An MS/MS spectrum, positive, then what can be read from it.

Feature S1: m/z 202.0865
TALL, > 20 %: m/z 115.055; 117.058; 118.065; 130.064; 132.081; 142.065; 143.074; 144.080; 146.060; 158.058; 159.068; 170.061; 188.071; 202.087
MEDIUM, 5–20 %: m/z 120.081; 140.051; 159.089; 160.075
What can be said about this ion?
Composition C12H12NO2+; not identified further. Retention 49 s.
Peak formulas, by exact mass: 202.087 = C12H12NO2+ precursor; 188.071 = C11H10NO2+ loss of CH2; 170.061 = C11H8NO+ loss of CH4O; 160.075 = C10H10NO+ loss of C2H2O; 159.068 = C10H9NO+•; 146.060 = C9H8NO+ loss of C3H4O; 144.080 = C10H10N+ loss of C2H2O2; 143.074 = C10H9N+•; 142.065 = C10H8N+ loss of C2H4O2; 132.081 = C9H10N+ loss of C3H2O2; 130.064 = C9H8N+ loss of C3H4O2; 120.081 = C8H10N+ loss of C4H2O2; 118.065 = C8H8N+ loss of C4H4O2; 117.058 = C8H7N+•; 115.055 = C9H7+ loss of C3H5NO2
Ranked candidates for C12H13NO3 [M+H-H2O]+: COC(=O)C(O)Cc1c[nH]c2ccccc12: 0.07; alpha-Methoxy-1H-indole-3-propanoic acid, COC(Cc1c[nH]c2ccccc12)C(=O)O: 0.04; none of these: 0.89

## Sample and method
Organism listed for the study: Homo sapiens
Mass spectrometer: maXis
Study design: Culture supernatant extracts of human microbiome project bacterial isolates were profiled by LC-MS. Isolates were grown aerobically or anaerobically in different media (BHI, RCM, TSB), with blanks and QC included.
Material: culture supernatant
Medium: reinforced clostridial medium
Strain: Fusobacterium nucleatum CTI-06
Extract: SPE, 100% methanol elution
Method: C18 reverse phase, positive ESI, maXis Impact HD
Setting: anaerobic
Title: HMP cultures full set
Tags: bacteria, cultures, gut
Accession: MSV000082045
